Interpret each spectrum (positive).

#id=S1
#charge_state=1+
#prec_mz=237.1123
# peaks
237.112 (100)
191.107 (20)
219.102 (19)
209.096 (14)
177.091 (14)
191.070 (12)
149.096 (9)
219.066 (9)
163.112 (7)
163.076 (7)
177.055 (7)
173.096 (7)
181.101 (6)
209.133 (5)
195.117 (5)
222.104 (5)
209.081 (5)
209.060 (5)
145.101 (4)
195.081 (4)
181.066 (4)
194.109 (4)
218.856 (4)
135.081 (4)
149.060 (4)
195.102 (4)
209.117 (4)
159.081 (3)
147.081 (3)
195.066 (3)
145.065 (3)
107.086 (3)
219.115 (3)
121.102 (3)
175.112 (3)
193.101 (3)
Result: The ion is C13H17O4+. Observed at 6.6 min.
Chance of each structure for C13H16O4 [M+H]+: 0.18 CC12CCC(=O)C(CCC(=O)O)=C1CCC2=O | 0.10 CC1(C)CC(=O)C2=C(C1)OC1OC(=O)CC21C | 0.08 CC1(C)CCC(=O)C2=C1C(=O)C(CC(=O)O)C2 | 0.05 CC1(C)CCC(=O)C2=C1C(=O)CC2CC(=O)O | 0.59 none of these
Peak assignments: 107.086 C8H11+ | 121.102 C9H13+ | 135.081 C9H11O+ | 145.065 C10H9O+ | 145.101 C11H13+ | 147.081 C10H11O+ | 149.060 C9H9O2+ | 149.096 C10H13O+ | 159.081 C11H11O+ | 163.076 C10H11O2+ | 163.112 C11H15O+ | 173.096 C12H13O+ | 175.112 C12H15O+ | 177.055 C10H9O3+ | 177.091 C11H13O2+ | 191.070 C11H11O3+ | 191.107 C12H15O2+ | 195.066 C10H11O4+ | 195.102 C11H15O3+ | 209.081 C11H13O4+ | 219.102 C13H15O3+ | 237.112 precursor

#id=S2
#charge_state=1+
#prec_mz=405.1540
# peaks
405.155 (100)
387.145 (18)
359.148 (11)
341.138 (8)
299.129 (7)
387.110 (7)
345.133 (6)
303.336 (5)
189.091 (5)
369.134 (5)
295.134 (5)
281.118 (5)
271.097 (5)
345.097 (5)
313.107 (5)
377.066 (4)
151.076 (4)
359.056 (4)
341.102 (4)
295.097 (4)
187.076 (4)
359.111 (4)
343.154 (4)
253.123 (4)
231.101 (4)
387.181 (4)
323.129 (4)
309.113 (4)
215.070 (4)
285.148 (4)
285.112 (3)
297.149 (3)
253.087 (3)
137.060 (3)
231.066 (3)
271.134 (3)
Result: The ion is C21H25O8+. Observed at 6.7 min.
Peak assignments: 137.060 C8H9O2+ | 151.076 C9H11O2+ | 187.076 C12H11O2+ | 189.091 C12H13O2+ | 231.066 C13H11O4+ | 253.087 C16H13O3+ | 253.123 C17H17O2+ | 271.097 C16H15O4+ | 271.134 C17H19O3+ | 281.118 C18H17O3+ | 295.097 C18H15O4+ | 295.134 C19H19O3+ | 297.149 C19H21O3+ | 299.129 C18H19O4+ | 309.113 C19H17O4+ | 323.129 C20H19O4+ | 341.102 C19H17O6+ | 345.133 C19H21O6+ | 369.134 C21H21O6+ | 387.145 C21H23O7+ | 405.155 precursor

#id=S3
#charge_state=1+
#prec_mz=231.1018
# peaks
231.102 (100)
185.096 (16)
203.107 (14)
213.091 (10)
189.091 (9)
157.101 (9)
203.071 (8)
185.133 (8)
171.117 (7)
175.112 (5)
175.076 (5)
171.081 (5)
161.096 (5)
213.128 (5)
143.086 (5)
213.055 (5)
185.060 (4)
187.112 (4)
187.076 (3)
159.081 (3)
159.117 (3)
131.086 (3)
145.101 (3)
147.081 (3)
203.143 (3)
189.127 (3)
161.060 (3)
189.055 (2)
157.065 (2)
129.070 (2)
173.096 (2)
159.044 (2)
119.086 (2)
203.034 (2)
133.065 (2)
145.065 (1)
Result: The ion is C14H15O3+. Observed at 6.8 min.
Peak assignments: 119.086 C9H11+ | 129.070 C10H9+ | 131.086 C10H11+ | 133.065 C9H9O+ | 143.086 C11H11+ | 145.065 C10H9O+ | 145.101 C11H13+ | 147.081 C10H11O+ | 157.065 C11H9O+ | 157.101 C12H13+ | 159.044 C10H7O2+ | 159.081 C11H11O+ | 159.117 C12H15+ | 161.060 C10H9O2+ | 161.096 C11H13O+ | 171.081 C12H11O+ | 173.096 C12H13O+ | 175.076 C11H11O2+ | 175.112 C12H15O+ | 185.060 C12H9O2+ | 185.096 C13H13O+ | 187.076 C12H11O2+ | 187.112 C13H15O+ | 189.055 C11H9O3+ | 189.091 C12H13O2+ | 203.071 C12H11O3+ | 203.107 C13H15O2+ | 213.091 C14H13O2+ | 231.102 precursor

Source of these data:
Acquired on: Orbitrap QExactive HF
Preparation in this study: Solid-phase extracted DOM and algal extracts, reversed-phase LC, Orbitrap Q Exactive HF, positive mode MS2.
This injection: run type: standard; material: Suwannee River NOM reference standard
Project: DOM Interlab-LCMS 2021 - lab15
Tags: DOM, Interlab Study
Accession: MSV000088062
